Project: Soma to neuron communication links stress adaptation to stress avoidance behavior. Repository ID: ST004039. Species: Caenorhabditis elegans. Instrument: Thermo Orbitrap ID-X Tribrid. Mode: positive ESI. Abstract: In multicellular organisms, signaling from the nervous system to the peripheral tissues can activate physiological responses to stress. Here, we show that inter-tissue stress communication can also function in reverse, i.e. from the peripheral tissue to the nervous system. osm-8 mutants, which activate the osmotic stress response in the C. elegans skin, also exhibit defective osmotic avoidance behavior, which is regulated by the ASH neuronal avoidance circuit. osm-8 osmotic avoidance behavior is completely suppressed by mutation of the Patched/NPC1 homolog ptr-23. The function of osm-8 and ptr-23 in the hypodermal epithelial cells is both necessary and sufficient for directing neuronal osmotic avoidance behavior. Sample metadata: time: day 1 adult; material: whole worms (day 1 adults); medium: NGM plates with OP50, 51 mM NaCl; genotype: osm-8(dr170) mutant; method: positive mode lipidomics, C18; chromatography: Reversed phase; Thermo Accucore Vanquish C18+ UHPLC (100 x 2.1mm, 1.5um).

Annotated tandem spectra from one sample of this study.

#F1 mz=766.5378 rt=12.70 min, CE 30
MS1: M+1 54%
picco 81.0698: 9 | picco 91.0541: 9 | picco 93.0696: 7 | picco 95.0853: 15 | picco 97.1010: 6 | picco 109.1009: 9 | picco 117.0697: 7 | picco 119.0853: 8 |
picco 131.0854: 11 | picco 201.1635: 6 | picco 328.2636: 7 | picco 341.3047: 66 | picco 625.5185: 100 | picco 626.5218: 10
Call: PE 38:5, C43H76NO8P, [M+H]+; phosphatidylethanolamine by its class-specific fragments. Sum composition; the individual chains are not resolved.
Peak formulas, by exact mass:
625.5185: C41H69O4+
341.3047: C21H41O3+
328.2636: C22H34NO+
201.1635: C15H21+
131.0854: C10H11+
119.0853: C9H11+
117.0697: C9H9+
109.1009: C8H13+
97.1010: C7H13+
95.0853: C7H11+
93.0696: C7H9+
91.0541: C7H7+
81.0698: C6H9+

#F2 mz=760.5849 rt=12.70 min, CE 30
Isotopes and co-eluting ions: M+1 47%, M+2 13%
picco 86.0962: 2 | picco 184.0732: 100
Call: Ion C42H83NO8P+, likely [M+H]+ of C42H82NO8P; structure open. Estimated probability 0.94.
Peak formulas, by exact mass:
184.0732: C5H15NO4P+

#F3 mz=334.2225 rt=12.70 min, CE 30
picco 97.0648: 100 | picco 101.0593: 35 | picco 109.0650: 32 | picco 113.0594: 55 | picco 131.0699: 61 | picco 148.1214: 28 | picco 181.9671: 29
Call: Composition C16H32NO6+; not identified further. Estimated probability 0.95.
Peak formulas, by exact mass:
131.0699: C6H11O3+
113.0594: C6H9O2+
109.0650: C7H9O+
101.0593: C5H9O2+
97.0648: C6H9O+

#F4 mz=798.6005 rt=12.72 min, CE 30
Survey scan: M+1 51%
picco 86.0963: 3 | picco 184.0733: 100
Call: Ion formula probably C45H85NO8P+.
Peak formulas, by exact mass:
184.0733: C5H15NO4P+

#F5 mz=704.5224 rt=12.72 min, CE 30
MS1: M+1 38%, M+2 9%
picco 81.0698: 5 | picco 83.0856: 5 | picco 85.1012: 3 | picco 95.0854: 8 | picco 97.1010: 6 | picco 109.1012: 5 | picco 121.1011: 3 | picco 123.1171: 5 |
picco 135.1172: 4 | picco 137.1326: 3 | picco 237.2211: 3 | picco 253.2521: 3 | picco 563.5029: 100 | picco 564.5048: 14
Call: [M+H]+ of PE 33:1, C38H74NO8P (rule-based lipid annotation).
Peak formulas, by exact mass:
563.5029: C36H67O4+
135.1172: C10H15+
123.1171: C9H15+
109.1012: C8H13+
97.1010: C7H13+
95.0854: C7H11+
83.0856: C6H11+
81.0698: C6H9+

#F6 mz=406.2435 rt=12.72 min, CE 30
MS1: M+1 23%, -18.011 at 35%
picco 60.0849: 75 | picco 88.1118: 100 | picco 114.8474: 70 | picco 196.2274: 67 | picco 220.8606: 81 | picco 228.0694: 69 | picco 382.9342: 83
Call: No annotation.

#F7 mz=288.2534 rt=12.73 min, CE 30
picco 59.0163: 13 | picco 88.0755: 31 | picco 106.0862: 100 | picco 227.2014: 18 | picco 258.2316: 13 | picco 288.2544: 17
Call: [M+H]+ of C16H33NO3: Lauryl diethanolamide, CCCCCCCCCCCC(=O)N(CCO)CCO, or an isomer much like it. Estimated probability 0.98.
Chance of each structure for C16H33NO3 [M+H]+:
0.16 Lauryl diethanolamide, CCCCCCCCCCCC(=O)N(CCO)CCO
0.84 something else
Peak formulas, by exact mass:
288.2544: C16H34NO3+ (precursor)
106.0862: C4H12NO2+
88.0755: C4H10NO+

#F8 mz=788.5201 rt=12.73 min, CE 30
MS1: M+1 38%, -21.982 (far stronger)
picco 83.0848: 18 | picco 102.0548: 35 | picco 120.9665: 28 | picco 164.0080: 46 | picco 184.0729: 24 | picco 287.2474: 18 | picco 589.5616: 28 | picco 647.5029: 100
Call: Composition C43H76NNaO8P+; not identified further. Another ion of the same compound would help confirm this. Estimated probability 0.97.
Peak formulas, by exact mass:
647.5029: C39H70NO4P+•
164.0080: C2H8NNaO4P+
102.0548: C4H8NO2+
83.0848: C6H11+

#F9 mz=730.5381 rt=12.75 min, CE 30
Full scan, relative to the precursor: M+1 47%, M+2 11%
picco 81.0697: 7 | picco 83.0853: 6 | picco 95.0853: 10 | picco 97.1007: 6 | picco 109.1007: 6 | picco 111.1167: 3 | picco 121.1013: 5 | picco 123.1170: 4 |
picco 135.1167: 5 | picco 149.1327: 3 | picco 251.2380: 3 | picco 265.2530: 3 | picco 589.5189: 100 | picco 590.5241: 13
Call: phosphatidylethanolamine; PE 35:2; C40H76NO8P; [M+H]+.
Peak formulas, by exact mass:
589.5189: C38H69O4+
135.1167: C10H15+
123.1170: C9H15+
121.1013: C9H13+
109.1007: C8H13+
97.1007: C7H13+
95.0853: C7H11+
83.0853: C6H11+
81.0697: C6H9+

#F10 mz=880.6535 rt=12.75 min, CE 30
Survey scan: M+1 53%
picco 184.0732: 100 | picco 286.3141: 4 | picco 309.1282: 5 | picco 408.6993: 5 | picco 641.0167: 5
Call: No confident match or formula.

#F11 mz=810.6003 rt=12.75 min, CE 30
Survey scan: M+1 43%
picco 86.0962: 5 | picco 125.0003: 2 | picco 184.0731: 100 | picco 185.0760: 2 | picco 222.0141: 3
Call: Lipid: PC 38:4 (C46H84NO8P, [M+H]+).
Peak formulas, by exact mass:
184.0731: C5H15NO4P+
86.0962: C5H12N+

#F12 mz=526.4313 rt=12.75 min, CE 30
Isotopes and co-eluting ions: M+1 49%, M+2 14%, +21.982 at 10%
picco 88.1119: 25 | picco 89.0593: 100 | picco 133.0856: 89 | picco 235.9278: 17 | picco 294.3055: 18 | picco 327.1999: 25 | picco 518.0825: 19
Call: Composition C27H60NO8+; not identified further. Estimated probability 0.98.
Peak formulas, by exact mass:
327.1999: C14H31O8+
